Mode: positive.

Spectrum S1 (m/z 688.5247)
[89.0597] 123
[133.0859] 122
[177.1115] 105
[184.0732] 999 C5H15NO4P+
[501.8900] 40
[547.4715] 803 C35H63O4+
Interpretation: Level 3: PC O-30:2 | C38H74NO7P | [M+H]+.

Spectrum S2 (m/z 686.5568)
[250.2528] 999 C17H32N+
[264.2689] 154 C18H34N+
[268.2642] 84 C17H34NO+
[488.4765] 70
[506.4926] 188 C33H64NO2+
[609.0102] 48
[634.7023] 44
[668.5464] 65 C39H74NO7+ loss of H2O
Interpretation: Likely formula C39H75NO8 ([M+H]+, ion C39H76NO8+). Class: Sphingolipids. Confidence 0.98.

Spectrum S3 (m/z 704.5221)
[184.0732] 999 C5H15NO4P+
Interpretation: Likely formula C38H74NO8P ([M+H]+, ion C38H75NO8P+). Class: Glycerophospholipids. Confidence 1.00.

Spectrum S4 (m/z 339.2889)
[57.0338] 54 C3H5O+
[57.0702] 60 C4H9+
[67.0544] 52 C5H7+
[69.0700] 144 C5H9+
[71.0857] 46 C5H11+
[81.0699] 107 C6H9+
[83.0855] 144 C6H11+
[85.1012] 36 C6H13+
[93.0699] 32 C7H9+
[95.0855] 129 C7H11+
[97.1011] 119 C7H13+
[107.0856] 36 C8H11+
[109.1012] 96 C8H13+
[111.1169] 53 C8H15+
[121.1012] 90 C9H13+
[123.1166] 35 C9H15+
[135.1167] 98 C10H15+
[149.1324] 53 C11H17+
[247.2410] 34 C18H31+ loss of C3H8O3
[265.2521] 44 C18H33O+ loss of C3H6O2
[322.3174] 41
[339.2890] 999 C21H39O3+ precursor
Interpretation: Composition C21H39O3+; not identified further. Class: Glycerolipids. May be an in-source fragment. Confidence 1.00.

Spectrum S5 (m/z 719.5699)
[184.0733] 999 C5H15NO4P+
[185.0768] 58
Interpretation: Likely formula C39H79N2O7P ([M+H]+, ion C39H80N2O7P+). Confidence 0.91.

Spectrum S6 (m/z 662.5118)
[79.0559] 44
[104.1070] 919 C5H14NO+
[184.0733] 999 C5H15NO4P+
[262.7394] 57
[287.6948] 55
[474.4861] 54
[583.8344] 73
[662.5117] 559 C36H73NO7P+ precursor
Interpretation: Level 3: PC O-28:1 | C36H72NO7P | [M+H]+.

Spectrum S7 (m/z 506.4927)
[67.0543] 61 C5H7+
[88.1122] 339 C5H14N+
[155.1467] 55
[255.8652] 51
[261.8797] 48
[280.2635] 227 C18H34NO+
[369.8794] 48
[488.4820] 999 C33H62NO+ loss of H2O
[506.4929] 628 C33H64NO2+ precursor
Interpretation: Precursor ion composition C33H64NO2+; no structure assigned.

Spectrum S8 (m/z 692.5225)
[184.0733] 999 C5H15NO4P+
Interpretation: Likely formula C37H74NO8P ([M+H]+, ion C37H75NO8P+). Class: Glycerophospholipids. Confidence 0.99.

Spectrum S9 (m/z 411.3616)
[92.1097] 51
[95.0855] 76 C7H11+
[107.0171] 43
[109.1012] 125 C8H13+
[109.9478] 55
[117.0068] 51
[123.1173] 49 C9H15+
[137.1339] 48
[175.1472] 87 C13H19+
[187.1477] 96 C14H19+
[199.1484] 56 C15H19+
[215.1807] 65
[229.1957] 104 C17H25+
[241.1942] 397 C18H25+
[259.2047] 104 C18H27O+
[269.2266] 87 C20H29+
[309.2572] 72 C23H33+
[393.3510] 999 C29H45+ loss of H2O
[411.3640] 713 C29H47O+ precursor
Interpretation: Composition C29H47O+; not identified further. Class: Steroids and steroid derivatives. Confidence 0.97.

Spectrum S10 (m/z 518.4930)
[250.2553] 41
[262.2527] 999 C18H32N+
[280.2630] 46 C18H34NO+
Interpretation: Likely formula C34H65NO3 ([M+H-H2O]+, ion C34H64NO2+). Class: Sphingolipids. Confidence 0.97.

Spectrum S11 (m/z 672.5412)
[236.2374] 58 C16H30N+
[264.2686] 999 C18H34N+
[282.2782] 76 C18H36NO+
[474.4663] 66 C32H60NO+
[492.4780] 325 C32H62NO2+
[627.7263] 43
[654.5275] 55 C38H72NO7+ loss of H2O
Interpretation: Lipid: HexCer 18:1;O2/14:0 (C38H73NO8, [M+H]+).

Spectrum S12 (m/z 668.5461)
[165.2073] 43
[200.1820] 47
[250.2528] 999 C17H32N+
[264.2706] 69
[417.7619] 53
[448.2413] 54
[488.4828] 58 C33H62NO+
[490.4972] 63 C33H64NO+
[635.3450] 52
Interpretation: Likely formula C39H75NO8 ([M+H-H2O]+, ion C39H74NO7+). Confidence 0.95.

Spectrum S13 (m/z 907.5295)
[230.2319] 65
[283.0190] 999 C6H13NaO9P+
[505.5708] 71 C36H73+
[625.5071] 108
[647.4973] 298 C34H73NaO7P+
[695.4419] 75 C40H65NaO6P+
Interpretation: Likely formula C47H81O13P ([M+Na]+, ion C47H81NaO13P+). Class: Glycerophospholipids. Confidence 0.94.

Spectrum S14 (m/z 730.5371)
[184.0732] 999 C5H15NO4P+
Interpretation: Composition C40H77NO8P+; not identified further. Class: Glycerophospholipids. Confidence 0.91.

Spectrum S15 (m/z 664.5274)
[184.0734] 999 C5H15NO4P+
Interpretation: Lipid PC O-28:0 (C36H74NO7P, [M+H]+); chains and positions are not fixed. Confidence 0.99.

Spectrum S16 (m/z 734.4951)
[184.0739] 45
[339.2891] 203 C21H39O3+
[549.4874] 999 C35H65O4+
Interpretation: PS 32:1, C38H72NO10P, [M+H]+; phosphatidylserine by its class-specific fragments.

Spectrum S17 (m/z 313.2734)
[57.0339] 27 C3H5O+
[57.0701] 176 C4H9+
[71.0857] 138 C5H11+
[81.0699] 67 C6H9+
[83.0854] 124 C6H11+
[85.1011] 179 C6H13+
[91.0658] 27
[95.0855] 146 C7H11+
[109.1009] 39 C8H13+
[239.2372] 28 C16H31O+ loss of C3H6O2
[257.2463] 60
[313.2737] 999 C19H37O3+ precursor
Interpretation: Composition C19H37O3+; not identified further. Class: Glycerolipids. May be an in-source fragment. Confidence 1.00.

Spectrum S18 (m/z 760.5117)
[95.0855] 42 C7H11+
[184.0742] 115
[575.4159] 48
[575.5035] 999 C37H67O4+
Interpretation: [M+H]+ of PS 34:2, C40H74NO10P (rule-based lipid annotation). Only the total of carbons and double bonds is known.

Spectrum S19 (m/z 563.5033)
[57.0703] 90 C4H9+
[65.0505] 40
[67.0542] 46 C5H7+
[69.0700] 59 C5H9+
[71.0857] 215 C5H11+
[81.0700] 67 C6H9+
[83.0856] 99 C6H11+
[85.1012] 54 C6H13+
[95.0855] 199 C7H11+
[97.1009] 73 C7H13+
[109.1010] 91 C8H13+
[116.9331] 35
[121.1012] 45 C9H13+
[123.1171] 67 C9H15+
[135.1169] 51 C10H15+
[169.0932] 44
[251.2350] 72
[254.8152] 52
[563.5034] 999 C36H67O4+ precursor
Interpretation: Likely formula C36H68O5 ([M+H-H2O]+, ion C36H67O4+). Class: Glycerolipids. Confidence 0.93.

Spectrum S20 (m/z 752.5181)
[56.9067] 52
[59.0363] 58
[86.0964] 290 C5H12N+
[94.9725] 66
[146.9819] 999 C2H5NaO4P+
[184.0731] 355
[188.9797] 77
[313.0333] 86
[333.2990] 70 C19H41O4+
[487.0851] 91
[547.4713] 285
[569.4534] 912
[648.8287] 75
[693.4462] 353 C37H67NaO8P+ loss of C3H9N
[728.8939] 90
[752.5132] 402 C40H76NNaO8P+ precursor
Interpretation: Likely formula C40H76NO8P ([M+Na]+, ion C40H76NNaO8P+). Class: Glycerophospholipids. Confidence 0.95.

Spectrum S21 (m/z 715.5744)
[184.0733] 999 C5H15NO4P+
Interpretation: Fragments are those of a sphingomyelin. Mass fits SM 35:2;O2, C40H79N2O6P, as [M+H]+.

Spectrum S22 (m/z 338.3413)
[57.0702] 106 C4H9+
[69.0700] 138 C5H9+
[71.0857] 96 C5H11+
[81.0698] 107 C6H9+
[83.0855] 221 C6H11+
[85.1012] 66 C6H13+
[95.0855] 150 C7H11+
[97.1012] 249 C7H13+
[100.0759] 73 C5H10NO+
[109.1012] 142 C8H13+
[111.1169] 159 C8H15+
[114.0915] 105 C6H12NO+
[121.1010] 80 C9H13+
[123.1165] 66 C9H15+
[125.1325] 79 C9H17+
[128.1071] 78 C7H14NO+
[135.1168] 145 C10H15+
[142.1227] 78 C8H16NO+
[149.1325] 136 C11H17+
[303.3043] 305 C22H39+ loss of H2O + NH3
[321.3151] 345 C22H41O+ loss of NH3
[338.3414] 999 C22H44NO+ precursor
Interpretation: FA 22:1 amide, C22H43NO, [M+H]+ (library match). Class: fatty acid amide.

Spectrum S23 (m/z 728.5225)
[184.0733] 999 C5H15NO4P+
Interpretation: phosphatidylcholine; PC 32:3; C40H74NO8P; [M+H]+.

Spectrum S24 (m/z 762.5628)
[73.9502] 121
[80.0097] 126
[184.0738] 636 C5H15NO4P+
[244.1179] 128 C11H18NO5+
[339.2897] 600 C21H39O3+
[428.2474] 170
[464.1093] 147
[540.8803] 173
[603.5325] 576 C39H71O4+
[621.5465] 999 C39H73O5+
[735.3239] 140
[756.9444] 186
Interpretation: Composition C41H81NO9P+; not identified further. Class: Glycerophospholipids. Confidence 0.98.

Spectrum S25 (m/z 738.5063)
[121.1012] 44 C9H13+
[184.0730] 69 C5H15NO4P+
[311.2586] 554 C19H35O3+
[480.0070] 48
[500.5709] 43
[597.4878] 999 C39H65O4+
Interpretation: Composition C41H73NO8P+; not identified further. Class: Glycerophospholipids. Confidence 0.99.

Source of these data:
Source: Homo sapiens
MS platform: Thermo Q Exactive Orbitrap
Strain: 22Rv1
Extract: butanol-methanol 1:1
Genotype: THEM6 knockout 1 (CRISPR)
Material: prostate cancer cells
This injection: chromatography: Reversed phase; Acquity CSH C18 (100 x 2.1mm, 1.7um); condition: 22rv1_T6_KO1
Title: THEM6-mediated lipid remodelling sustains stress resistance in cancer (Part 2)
